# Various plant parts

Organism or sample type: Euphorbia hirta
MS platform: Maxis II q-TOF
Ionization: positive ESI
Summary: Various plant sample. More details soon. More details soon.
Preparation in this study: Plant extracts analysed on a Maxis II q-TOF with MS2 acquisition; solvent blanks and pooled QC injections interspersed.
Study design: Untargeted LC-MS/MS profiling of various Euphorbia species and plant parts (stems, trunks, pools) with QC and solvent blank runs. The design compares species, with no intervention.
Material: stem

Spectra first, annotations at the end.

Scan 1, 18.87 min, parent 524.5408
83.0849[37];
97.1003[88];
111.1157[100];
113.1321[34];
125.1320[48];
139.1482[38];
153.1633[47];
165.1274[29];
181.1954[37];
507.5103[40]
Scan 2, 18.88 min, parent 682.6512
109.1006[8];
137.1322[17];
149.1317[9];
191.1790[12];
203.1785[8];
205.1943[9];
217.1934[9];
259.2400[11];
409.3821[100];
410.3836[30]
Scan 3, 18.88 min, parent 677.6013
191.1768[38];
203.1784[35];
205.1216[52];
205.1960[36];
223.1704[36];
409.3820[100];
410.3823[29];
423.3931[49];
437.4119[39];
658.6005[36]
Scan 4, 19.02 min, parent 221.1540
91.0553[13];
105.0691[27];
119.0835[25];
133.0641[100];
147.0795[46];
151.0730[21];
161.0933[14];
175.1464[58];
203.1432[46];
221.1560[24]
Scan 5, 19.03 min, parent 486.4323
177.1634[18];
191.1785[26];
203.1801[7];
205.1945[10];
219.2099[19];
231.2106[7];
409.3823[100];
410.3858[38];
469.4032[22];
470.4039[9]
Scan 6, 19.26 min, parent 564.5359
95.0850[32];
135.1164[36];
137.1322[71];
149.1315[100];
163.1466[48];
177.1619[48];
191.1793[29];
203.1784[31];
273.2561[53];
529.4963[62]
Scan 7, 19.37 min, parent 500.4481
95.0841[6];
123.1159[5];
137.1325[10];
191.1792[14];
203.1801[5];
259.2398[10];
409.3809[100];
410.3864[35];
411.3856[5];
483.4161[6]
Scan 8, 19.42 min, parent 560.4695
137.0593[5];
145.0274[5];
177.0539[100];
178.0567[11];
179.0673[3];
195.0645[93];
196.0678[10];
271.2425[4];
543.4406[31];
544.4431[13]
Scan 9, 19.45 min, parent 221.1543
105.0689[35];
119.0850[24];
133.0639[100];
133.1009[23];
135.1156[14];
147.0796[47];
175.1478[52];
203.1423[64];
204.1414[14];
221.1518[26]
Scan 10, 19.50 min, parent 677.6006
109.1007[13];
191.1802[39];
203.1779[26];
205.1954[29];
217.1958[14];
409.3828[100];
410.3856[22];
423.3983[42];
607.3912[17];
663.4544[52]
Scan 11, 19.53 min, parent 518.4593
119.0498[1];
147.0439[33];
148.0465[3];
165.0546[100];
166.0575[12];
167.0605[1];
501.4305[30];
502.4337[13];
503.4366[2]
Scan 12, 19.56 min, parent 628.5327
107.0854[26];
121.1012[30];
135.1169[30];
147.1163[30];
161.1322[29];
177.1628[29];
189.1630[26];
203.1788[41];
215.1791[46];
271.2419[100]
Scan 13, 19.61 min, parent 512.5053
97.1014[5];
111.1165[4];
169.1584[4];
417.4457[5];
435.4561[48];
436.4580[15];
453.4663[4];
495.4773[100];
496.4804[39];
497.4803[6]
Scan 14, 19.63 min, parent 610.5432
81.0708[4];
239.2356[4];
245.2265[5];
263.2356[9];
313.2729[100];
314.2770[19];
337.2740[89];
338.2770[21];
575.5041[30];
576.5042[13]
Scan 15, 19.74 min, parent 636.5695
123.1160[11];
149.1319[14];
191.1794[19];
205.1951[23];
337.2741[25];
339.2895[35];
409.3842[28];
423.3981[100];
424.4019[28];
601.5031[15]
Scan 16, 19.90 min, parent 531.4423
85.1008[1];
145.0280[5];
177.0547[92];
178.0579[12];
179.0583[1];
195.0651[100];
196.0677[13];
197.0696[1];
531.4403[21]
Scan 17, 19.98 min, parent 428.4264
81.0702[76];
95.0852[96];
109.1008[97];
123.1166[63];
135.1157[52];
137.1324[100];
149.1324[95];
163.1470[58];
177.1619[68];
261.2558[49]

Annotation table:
1 (524.5408): Ion formula probably C34H70NO2+.
2 (682.6512): C46H84NO2+; most likely C46H80O2 as [M+NH4]+. No structure assigned.
3 (677.6013): Ion formula C45H77N2O2+; adduct and structure open. This ion alone may not settle the call. Estimated probability 0.93.
4 (221.1540): Ion formula C14H21O2+; adduct and structure open.
5 (486.4323): C32H56NO2+; most likely C32H52O2 as [M+NH4]+. No structure assigned. Class: Prenol lipids. Estimated probability 0.93.
Ranked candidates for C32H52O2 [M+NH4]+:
- 19% lupeol acetate, C=C(C)C1CCC2(C)CCC3(C)C(CCC4C5(C)CCC(OC(C)=O)C(C)(C)C5CCC43C)C12
- 12% taraxasterol acetate, C=C1CCC2(C)CCC3(C)C(CCC4C5(C)CCC(OC(C)=O)C(C)(C)C5CCC43C)C2C1C
- 9% Germanicol acetate, CC(=O)OC1CCC2(C)C(CCC3(C)C2CCC2C4=CC(C)(C)CCC4(C)CCC23C)C1(C)C
- 60% not listed
6 (564.5359): C36H70NO3+; most likely C36H66O3 as [M+NH4]+. No structure assigned. Estimated probability 0.99.
7 (500.4481): C33H58NO2+; most likely C33H54O2 as [M+NH4]+. No structure assigned.
8 (560.4695): C35H62NO4+; most likely C35H58O4 as [M+NH4]+. No structure assigned. Estimated probability 0.91.
9 (221.1543): Ion formula C14H21O2+; adduct and structure open. Estimated probability 1.00.
10 (677.6006): Ion formula C45H77N2O2+; adduct and structure open. This ion alone may not settle the call. Estimated probability 0.96.
11 (518.4593): C33H60NO3+; most likely C33H56O3 as [M+NH4]+. No structure assigned. Class: Cinnamic acids and derivatives.
Ranked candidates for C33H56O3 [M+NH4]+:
- 47% tetracosyl 3-(4-hydroxyphenyl)prop-2-enoate, CCCCCCCCCCCCCCCCCCCCCCCCOC(=O)C=Cc1ccc(O)cc1
- 53% not listed
12 (628.5327): C40H70NO4+; most likely C40H66O4 as [M+NH4]+. No structure assigned.
13 (512.5053): Ion formula C32H66NO3+; adduct and structure open. Class: Fatty Acyls. Estimated probability 1.00.
14 (610.5432): Lipid: DG 16:0_18:2 (C37H68O5, [M+NH4]+). Double-bond positions are not determined.
15 (636.5695): Ion formula C43H74NO2+; adduct and structure open.
16 (531.4423): Ion formula C34H59O4+; adduct and structure open. Class: Cinnamic acids and derivatives.
17 (428.4264): Ion formula C30H54N+; adduct and structure open. Estimated probability 0.99.
